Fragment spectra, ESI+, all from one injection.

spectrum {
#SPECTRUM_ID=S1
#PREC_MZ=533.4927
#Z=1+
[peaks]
'55.0551' '30' C4H7+,
'57.0343' '18' C3H5O+,
'57.0707' '38' C4H9+,
'67.0549' '9' C5H7+,
'69.0705' '99' C5H9+,
'71.0862' '25' C5H11+,
'81.0705' '15' C6H9+,
'83.0861' '100' C6H11+,
'85.1017' '15' C6H13+,
'93.0704' '3',
'95.0860' '16' C7H11+,
'97.1016' '85' C7H13+,
'107.0859' '3',
'109.1015' '8' C8H13+,
'111.1172' '29' C8H15+,
'121.1014' '5' C9H13+,
'123.1171' '5' C9H15+,
'125.1326' '5' C9H17+,
'135.1168' '6' C10H15+,
'149.1326' '3'
}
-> C35H65O3+ fits the precursor and fragments; [M+H]+ of C35H64O3. Structure not assigned. tR 20.7 min.

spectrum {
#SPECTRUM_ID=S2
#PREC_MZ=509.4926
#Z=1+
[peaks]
'57.0343' '32' C3H5O+,
'57.0707' '95' C4H9+,
'69.0706' '5' C5H9+,
'71.0862' '100' C5H11+,
'81.0704' '3',
'83.0861' '5' C6H11+,
'85.1017' '70' C6H13+,
'95.0860' '4' C7H11+,
'97.1016' '4' C7H13+,
'99.1172' '7' C7H15+,
'109.1015' '3',
'111.1171' '3',
'113.1327' '2',
'123.1170' '2'
}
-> Best ion formula, uncertain: C33H65O3+. (p = 0.80). tR 20.9 min.

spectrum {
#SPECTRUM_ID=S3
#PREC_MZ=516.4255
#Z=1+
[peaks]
'57.0707' '60' C4H9+,
'67.0550' '7' C5H7+,
'71.0862' '17' C5H11+,
'81.0705' '13' C6H9+,
'83.0861' '2',
'85.1017' '9' C6H13+,
'95.0860' '13' C7H11+,
'109.1015' '15' C8H13+,
'127.1119' '100' C8H15O+,
'137.1325' '5' C10H17+,
'155.1430' '35' C10H19O+,
'262.2527' '21',
'280.2632' '2',
'327.2525' '58',
'355.2839' '99'
}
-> Likely formula C29H54O6 ([M+NH4]+, ion C29H58NO6+). Class: Glycerolipids. (p = 0.99). tR 20.9 min.

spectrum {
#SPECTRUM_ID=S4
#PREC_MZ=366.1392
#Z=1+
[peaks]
'61.0292' '3',
'84.0450' '4' C4H6NO+,
'85.0289' '5' C4H5O2+,
'91.0395' '8' C3H7O3+,
'97.0288' '3',
'98.0604' '4',
'126.0551' '46' C6H8NO2+,
'127.0391' '2',
'138.0549' '100' C7H8NO2+,
'144.0655' '19' C6H10NO3+,
'168.0655' '49' C8H10NO3+,
'186.0761' '44' C8H12NO4+,
'204.0866' '48' C8H14NO5+,
'366.1394' '3' C14H24NO10+ (precursor)
}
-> [M+H-H2O]+ of C14H25NO11: Gal.beta.1-4GlcNAc, CC(=O)NC1C(O)OC(CO)C(OC2OC(CO)C(O)C(O)C2O)C1O, or an isomer much like it. Class: Organooxygen compounds. (p = 0.99). tR 21.0 min.
Possible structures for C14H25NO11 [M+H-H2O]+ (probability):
Glycan Lacto-N-biose, CC(=O)NC1C(O)OC(CO)C(O)C1OC1OC(CO)C(O)C(O)C1O 6%
Gal.beta.1-4GlcNAc, CC(=O)NC1C(O)OC(CO)C(OC2OC(CO)C(O)C(O)C2O)C1O 4%
not listed 90%

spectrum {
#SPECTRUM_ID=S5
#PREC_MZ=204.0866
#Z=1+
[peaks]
'60.0452' '7' C2H6NO+,
'84.0450' '29' C4H6NO+,
'96.0448' '7' C5H6NO+,
'97.0287' '4',
'98.0605' '11' C5H8NO+,
'109.0288' '3',
'126.0551' '93' C6H8NO2+,
'127.0391' '5' C6H7O3+,
'138.0550' '100' C7H8NO2+,
'144.0655' '44' C6H10NO3+,
'168.0655' '16' C8H10NO3+,
'186.0761' '10' C8H12NO4+,
'204.0866' '9' C8H14NO5+ (precursor)
}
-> Composition C8H14NO5+; not identified further. Class: Organooxygen compounds. (p = 1.00) Possibly an in-source product of S4. tR 21.0 min.

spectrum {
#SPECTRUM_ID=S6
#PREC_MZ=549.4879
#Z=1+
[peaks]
'55.0550' '16' C4H7+,
'57.0707' '71' C4H9+,
'67.0549' '48' C5H7+,
'69.0705' '64' C5H9+,
'71.0862' '70' C5H11+,
'79.0548' '9' C6H7+,
'81.0704' '89' C6H9+,
'83.0861' '76' C6H11+,
'85.1017' '47' C6H13+,
'93.0704' '17' C7H9+,
'95.0860' '100' C7H11+,
'97.1016' '53' C7H13+,
'107.0859' '13' C8H11+,
'109.1015' '54' C8H13+,
'111.1171' '19' C8H15+,
'121.1014' '41' C9H13+,
'123.1170' '31' C9H15+,
'135.1168' '34' C10H15+,
'137.1324' '18' C10H17+,
'149.1324' '14' C11H17+,
'237.2210' '14',
'549.4868' '27' C35H65O4+ (precursor)
}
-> Composition C35H65O4+; not identified further. Class: Glycerolipids. (p = 1.00). tR 21.0 min.

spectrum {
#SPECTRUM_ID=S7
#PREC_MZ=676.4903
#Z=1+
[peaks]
'57.0707' '24' C4H9+,
'67.0550' '13' C5H7+,
'69.0706' '17' C5H9+,
'71.0863' '22' C5H11+,
'81.0705' '26' C6H9+,
'83.0861' '20' C6H11+,
'85.1018' '14' C6H13+,
'95.0860' '32' C7H11+,
'97.1016' '14' C7H13+,
'109.1015' '20' C8H13+,
'111.1171' '11' C8H15+,
'121.1014' '13' C9H13+,
'123.1170' '14' C9H15+,
'135.1169' '13' C10H15+,
'137.1326' '8' C10H17+,
'149.1326' '5' C11H17+,
'219.2107' '7' C16H27+,
'225.2212' '17' C15H29O+,
'237.2212' '17' C16H29O+,
'268.2632' '7',
'311.2577' '5',
'535.4719' '100' C34H63O4+
}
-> [M+H]+ of PE 31:1, C36H70NO8P (rule-based lipid annotation). Only the total of carbons and double bonds is known. tR 21.3 min.

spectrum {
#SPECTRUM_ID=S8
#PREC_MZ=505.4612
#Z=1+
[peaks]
'55.0551' '22' C4H7+,
'57.0707' '50' C4H9+,
'67.0550' '62' C5H7+,
'69.0342' '48' C4H5O+,
'69.0706' '50' C5H9+,
'71.0862' '42' C5H11+,
'79.0548' '27' C6H7+,
'81.0341' '29' C5H5O+,
'81.0705' '92' C6H9+,
'83.0861' '35' C6H11+,
'85.1017' '23' C6H13+,
'91.0547' '18' C7H7+,
'93.0703' '35' C7H9+,
'95.0860' '100' C7H11+,
'97.0652' '31' C6H9O+,
'97.1016' '24' C7H13+,
'107.0858' '25' C8H11+,
'109.1014' '49' C8H13+,
'119.0857' '16' C9H11+,
'121.1014' '28' C9H13+,
'123.1170' '21' C9H15+,
'133.1012' '16' C10H13+
}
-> Composition C33H61O3+; not identified further. (p = 0.96). tR 21.4 min.

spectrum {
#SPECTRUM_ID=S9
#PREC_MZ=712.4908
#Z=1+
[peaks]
'57.0707' '30' C4H9+,
'67.0550' '18' C5H7+,
'69.0706' '10' C5H9+,
'71.0863' '29' C5H11+,
'79.0549' '16' C6H7+,
'81.0705' '31' C6H9+,
'83.0861' '21' C6H11+,
'85.1018' '17' C6H13+,
'91.0548' '21' C7H7+,
'93.0704' '19' C7H9+,
'95.0860' '40' C7H11+,
'97.1017' '11' C7H13+,
'105.0702' '13' C8H9+,
'109.1015' '21' C8H13+,
'119.0858' '20' C9H11+,
'121.1014' '10' C9H13+,
'123.1171' '10' C9H15+,
'133.1013' '17' C10H13+,
'175.1482' '21' C13H19+,
'239.2369' '11' C16H31O+,
'313.2734' '100',
'571.4720' '34' C37H63O4+
}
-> Fragments are those of a phosphatidylethanolamine. Mass fits PE 34:4, C39H70NO8P, as [M+H]+. Only the total of carbons and double bonds is known. tR 21.4 min.

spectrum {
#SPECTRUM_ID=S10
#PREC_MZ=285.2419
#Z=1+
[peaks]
'57.0343' '31' C3H5O+,
'57.0707' '86' C4H9+,
'63.0004' '6',
'67.0550' '10' C5H7+,
'69.0706' '22' C5H9+,
'71.0862' '76' C5H11+,
'81.0705' '27' C6H9+,
'83.0861' '13' C6H11+,
'85.1017' '49' C6H13+,
'89.0602' '8',
'95.0860' '46' C7H11+,
'97.1016' '14' C7H13+,
'103.0757' '9' C5H11O2+,
'109.1015' '27' C8H13+,
'111.1172' '10' C8H15+,
'117.0912' '5' C6H13O2+,
'123.1170' '15' C9H15+,
'137.1325' '8' C10H17+,
'160.9765' '5',
'211.2057' '12' C14H27O+,
'229.2161' '23' C14H29O2+,
'285.2422' '100' C17H33O3+ (precursor)
}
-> Composition C17H33O3+; not identified further. Class: Glycerolipids. (p = 1.00). tR 21.4 min.

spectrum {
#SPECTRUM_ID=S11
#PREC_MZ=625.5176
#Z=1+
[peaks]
'55.0551' '22' C4H7+,
'57.0708' '23' C4H9+,
'67.0550' '68' C5H7+,
'69.0706' '43' C5H9+,
'79.0549' '43' C6H7+,
'81.0705' '96' C6H9+,
'83.0861' '35' C6H11+,
'91.0547' '31' C7H7+,
'93.0704' '61' C7H9+,
'95.0860' '100' C7H11+,
'97.1016' '29' C7H13+,
'105.0702' '20' C8H9+,
'107.0859' '37' C8H11+,
'109.1015' '47' C8H13+,
'119.0857' '32' C9H11+,
'121.1014' '45' C9H13+,
'131.0857' '14' C10H11+,
'133.1013' '16' C10H13+,
'135.1169' '30' C10H15+,
'262.2526' '16',
'339.2890' '16',
'365.3048' '17' C23H41O3+
}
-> Likely formula C41H70O5 ([M+H-H2O]+, ion C41H69O4+). Class: Glycerolipids. (p = 0.90). tR 21.5 min.

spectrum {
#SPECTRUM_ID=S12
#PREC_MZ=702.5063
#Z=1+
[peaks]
'55.0552' '7' C4H7+,
'67.0550' '18' C5H7+,
'69.0707' '25' C5H9+,
'71.0863' '7' C5H11+,
'81.0706' '35' C6H9+,
'83.0862' '28' C6H11+,
'93.0704' '7' C7H9+,
'95.0861' '37' C7H11+,
'97.1017' '24' C7H13+,
'107.0859' '8' C8H11+,
'109.1016' '20' C8H13+,
'111.1172' '12' C8H15+,
'121.1015' '24' C9H13+,
'123.1171' '13' C9H15+,
'135.1170' '23' C10H15+,
'137.1327' '10' C10H17+,
'149.1326' '10' C11H17+,
'184.0734' '28' C5H15NO4P+,
'237.2213' '16' C16H29O+,
'251.2370' '16' C17H31O+,
'294.2793' '7' C19H36NO+,
'561.4877' '100' C36H65O4+
}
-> Composition C38H73NO8P+; not identified further. Class: Glycerophospholipids. (p = 1.00). tR 21.6 min.

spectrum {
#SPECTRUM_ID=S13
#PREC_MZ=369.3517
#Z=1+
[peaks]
'71.0861' '15' C5H11+,
'81.0704' '30' C6H9+,
'83.0861' '29' C6H11+,
'95.0860' '43' C7H11+,
'97.1017' '18' C7H13+,
'109.1015' '29' C8H13+,
'121.1013' '25' C9H13+,
'123.1170' '24' C9H15+,
'135.1168' '38' C10H15+,
'147.1168' '30' C11H15+,
'149.1325' '40' C11H17+,
'161.1324' '39' C12H17+,
'163.1480' '16' C12H19+,
'175.1481' '27' C13H19+,
'189.1639' '19' C14H21+,
'203.1795' '26' C15H23+,
'215.1796' '27' C16H23+,
'243.2108' '19' C18H27+,
'257.2263' '18' C19H29+,
'259.2417' '15',
'287.2729' '15',
'369.3513' '100' C27H45+ (precursor)
}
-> Composition C27H45+; not identified further. Class: Steroids and steroid derivatives. (p = 1.00). tR 21.6 min.

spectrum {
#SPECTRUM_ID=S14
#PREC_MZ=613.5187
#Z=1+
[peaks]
'55.0551' '19' C4H7+,
'57.0707' '30' C4H9+,
'67.0549' '51' C5H7+,
'69.0706' '58' C5H9+,
'71.0862' '14' C5H11+,
'79.0548' '36' C6H7+,
'81.0705' '70' C6H9+,
'83.0861' '60' C6H11+,
'91.0547' '15' C7H7+,
'93.0704' '73' C7H9+,
'95.0860' '100' C7H11+,
'97.0653' '17' C6H9O+,
'97.1017' '40' C7H13+,
'107.0859' '45' C8H11+,
'109.1016' '45' C8H13+,
'111.1172' '14' C8H15+,
'121.1014' '53' C9H13+,
'123.1171' '14' C9H15+,
'135.1169' '34' C10H15+,
'149.1323' '13' C11H17+,
'177.1640' '17' C13H21+,
'353.3047' '50' C22H41O3+
}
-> Best ion formula, uncertain: C40H69O4+. tR 21.7 min.

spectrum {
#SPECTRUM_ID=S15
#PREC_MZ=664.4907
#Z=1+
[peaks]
'57.0707' '32' C4H9+,
'67.0549' '8' C5H7+,
'69.0705' '11' C5H9+,
'71.0862' '36' C5H11+,
'81.0705' '18' C6H9+,
'83.0861' '18' C6H11+,
'85.1017' '27' C6H13+,
'95.0860' '37' C7H11+,
'97.1017' '13' C7H13+,
'99.1172' '3',
'109.1015' '26' C8H13+,
'111.1172' '9' C8H15+,
'123.1170' '13' C9H15+,
'137.1324' '8' C10H17+,
'211.2056' '21' C14H27O+,
'239.2367' '14',
'254.2472' '3',
'282.2791' '6' C18H36NO+,
'285.2418' '6',
'313.2733' '3',
'496.2697' '7',
'523.4718' '100' C33H63O4+
}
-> PE 30:0, C35H70NO8P, [M+H]+; phosphatidylethanolamine by its class-specific fragments. tR 21.9 min.

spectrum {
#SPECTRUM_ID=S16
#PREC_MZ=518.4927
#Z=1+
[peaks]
'95.0860' '2',
'184.0734' '2',
'250.2530' '10' C17H32N+,
'256.2635' '3',
'262.2529' '100' C18H32N+,
'280.2634' '15' C18H34NO+
}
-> Likely formula C34H65NO3 ([M+H-H2O]+, ion C34H64NO2+). (p = 0.97). tR 22.1 min.

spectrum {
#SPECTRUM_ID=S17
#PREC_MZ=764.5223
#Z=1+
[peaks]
'67.0549' '50' C5H7+,
'69.0706' '40' C5H9+,
'79.0549' '38' C6H7+,
'81.0705' '62' C6H9+,
'83.0861' '37' C6H11+,
'91.0548' '33' C7H7+,
'93.0704' '61' C7H9+,
'95.0861' '79' C7H11+,
'97.1017' '27' C7H13+,
'107.0859' '40' C8H11+,
'109.1016' '38' C8H13+,
'117.0703' '20' C9H9+,
'119.0858' '25' C9H11+,
'121.1015' '50' C9H13+,
'131.0857' '36' C10H11+,
'133.1013' '20' C10H13+,
'135.1169' '34' C10H15+,
'145.1013' '20' C11H13+,
'184.0734' '100' C5H15NO4P+,
'339.2891' '86',
'363.2889' '28',
'623.5025' '41'
}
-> Composition C43H75NO8P+; not identified further. Class: Glycerophospholipids. (p = 1.00). tR 22.1 min.

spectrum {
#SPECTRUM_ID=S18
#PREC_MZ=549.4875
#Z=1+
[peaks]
'55.0550' '16' C4H7+,
'57.0707' '73' C4H9+,
'67.0549' '47' C5H7+,
'69.0706' '60' C5H9+,
'71.0862' '71' C5H11+,
'79.0548' '9' C6H7+,
'81.0704' '84' C6H9+,
'83.0860' '71' C6H11+,
'85.1016' '51' C6H13+,
'93.0703' '16' C7H9+,
'95.0859' '100' C7H11+,
'97.1014' '49' C7H13+,
'107.0857' '13' C8H11+,
'109.1013' '52' C8H13+,
'111.1170' '20' C8H15+,
'121.1012' '39' C9H13+,
'123.1168' '31' C9H15+,
'135.1167' '33' C10H15+,
'137.1323' '18' C10H17+,
'149.1323' '13' C11H17+,
'237.2208' '13',
'549.4863' '19' C35H65O4+ (precursor)
}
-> Composition C35H65O4+; not identified further. Class: Glycerolipids. (p = 1.00). tR 22.2 min.

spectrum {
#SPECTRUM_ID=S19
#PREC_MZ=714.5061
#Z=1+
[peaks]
'57.0707' '31' C4H9+,
'67.0550' '14' C5H7+,
'69.0706' '10' C5H9+,
'71.0862' '23' C5H11+,
'79.0548' '11' C6H7+,
'81.0705' '25' C6H9+,
'83.0861' '15' C6H11+,
'85.1017' '16' C6H13+,
'93.0704' '25' C7H9+,
'95.0860' '37' C7H11+,
'97.1016' '9' C7H13+,
'107.0858' '17' C8H11+,
'109.1015' '18' C8H13+,
'121.1013' '16' C9H13+,
'123.1170' '9' C9H15+,
'135.1169' '9' C10H15+,
'177.1638' '17' C13H21+,
'239.2368' '10' C16H31O+,
'304.2632' '8' C20H34NO+,
'313.2733' '100',
'367.2839' '7',
'573.4871' '32'
}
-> Lipid: PE 34:3 (C39H72NO8P, [M+H]+). Sum composition; the individual chains are not resolved. tR 22.3 min.

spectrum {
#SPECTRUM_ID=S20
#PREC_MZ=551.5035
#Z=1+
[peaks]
'55.0550' '7' C4H7+,
'57.0707' '95' C4H9+,
'67.0549' '26' C5H7+,
'69.0705' '29' C5H9+,
'71.0862' '100' C5H11+,
'81.0705' '56' C6H9+,
'83.0861' '51' C6H11+,
'85.1017' '69' C6H13+,
'95.0860' '86' C7H11+,
'96.0894' '4',
'97.1016' '29' C7H13+,
'99.1173' '5' C7H15+,
'109.1015' '49' C8H13+,
'111.1172' '8' C8H15+,
'121.1014' '5' C9H13+,
'123.1170' '24' C9H15+,
'125.1326' '3',
'135.1168' '4',
'137.1325' '11' C10H17+,
'151.1481' '4',
'239.2369' '15' C16H31O+,
'551.5024' '24' C35H67O4+ (precursor)
}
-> Composition C35H67O4+; not identified further. Class: Glycerolipids. (p = 1.00). tR 22.3 min.

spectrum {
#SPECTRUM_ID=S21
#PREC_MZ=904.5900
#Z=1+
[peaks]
'67.0549' '13' C5H7+,
'69.0705' '13' C5H9+,
'79.0548' '10' C6H7+,
'81.0704' '26' C6H9+,
'83.0861' '14' C6H11+,
'93.0704' '24' C7H9+,
'95.0860' '33' C7H11+,
'97.0653' '6' C6H9O+,
'97.1016' '16' C7H13+,
'107.0859' '16' C8H11+,
'109.1015' '18' C8H13+,
'111.1172' '6' C8H15+,
'121.1014' '23' C9H13+,
'123.1171' '7' C9H15+,
'135.1169' '15' C10H15+,
'177.1638' '19' C13H21+,
'243.2105' '8' C18H27+,
'293.2836' '13',
'367.3203' '100' C23H43O3+,
'627.5339' '52',
'784.4851' '11',
'786.4897' '7'
}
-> phosphatidylinositol; PI 38:4; C47H83O13P; [M+NH4]+. Only the total of carbons and double bonds is known. tR 22.5 min.

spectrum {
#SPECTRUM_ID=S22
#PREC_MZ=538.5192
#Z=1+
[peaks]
'57.0707' '4',
'60.0452' '25' C2H6NO+,
'67.0550' '7' C5H7+,
'69.0706' '4',
'70.0658' '5' C4H8N+,
'71.0862' '3',
'81.0705' '10' C6H9+,
'83.0861' '5' C6H11+,
'93.0703' '3',
'95.0860' '11' C7H11+,
'97.1016' '3',
'109.1015' '7' C8H13+,
'121.1014' '6' C9H13+,
'123.1170' '2',
'135.1168' '4' C10H15+,
'149.1326' '2',
'256.2633' '51' C16H34NO+,
'264.2684' '42' C18H34N+,
'282.2789' '72' C18H36NO+,
'300.2894' '9',
'502.4979' '11' C34H64NO+,
'520.5085' '100' C34H66NO2+
}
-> [M+H]+ of Cer 18:1;O2/16:0, C34H67NO3 (rule-based lipid annotation). Double-bond positions are not determined. tR 22.7 min.

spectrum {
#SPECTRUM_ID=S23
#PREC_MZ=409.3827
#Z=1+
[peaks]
'69.0706' '31' C5H9+,
'81.0705' '43' C6H9+,
'83.0861' '24' C6H11+,
'95.0860' '93' C7H11+,
'101.0601' '26',
'107.0859' '29' C8H11+,
'109.1015' '100' C8H13+,
'111.0443' '22',
'121.1014' '47' C9H13+,
'123.1170' '50' C9H15+,
'135.1168' '48' C10H15+,
'137.1325' '28' C10H17+,
'147.1167' '28' C11H15+,
'149.1326' '94' C11H17+,
'161.1325' '20' C12H17+,
'163.1482' '30' C12H19+,
'189.1636' '25' C14H21+,
'191.1794' '67' C14H23+,
'203.1795' '57' C15H23+,
'205.1950' '32' C15H25+,
'217.1949' '62' C16H25+,
'409.3826' '77' C30H49+ (precursor)
}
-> Composition C30H49+; not identified further. (p = 1.00). tR 22.7 min.

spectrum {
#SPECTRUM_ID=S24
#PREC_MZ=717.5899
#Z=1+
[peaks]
'60.0452' '25' C2H6NO+,
'81.0704' '2',
'86.0970' '5' C5H12N+,
'95.0860' '2',
'184.0733' '100' C5H15NO4P+,
'185.0767' '14',
'318.3150' '2',
'336.3257' '9',
'354.3362' '22',
'574.5536' '3',
'576.5063' '3',
'592.5657' '37'
}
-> Fragments are those of a sphingomyelin. Mass fits SM 35:1;O2, C40H81N2O6P, as [M+H]+. tR 22.7 min.

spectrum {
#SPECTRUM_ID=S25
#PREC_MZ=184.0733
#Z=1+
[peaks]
'60.0816' '6' C3H10N+,
'86.0970' '25' C5H12N+,
'104.1074' '1',
'125.0000' '12' C2H6O4P+,
'184.0733' '100' C5H15NO4P+ (precursor)
}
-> Composition C5H15NO4P+; not identified further. Possibly formed in the source. (p = 1.00). tR 22.8 min.

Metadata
Source given for the study: Bathymodiolus antarcticus|1684310
Instrument: Q Exactive
Preparation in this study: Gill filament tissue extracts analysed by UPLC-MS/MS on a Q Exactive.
Sample: material: gill filament
Dataset: MetaboLights MTBLS746 - GNPS Spatial metabolomics of in situ, host-microbe interactions (UPLC-MS/MS assay)
Tags: GNPS Metabolomics MetaboLights
MassIVE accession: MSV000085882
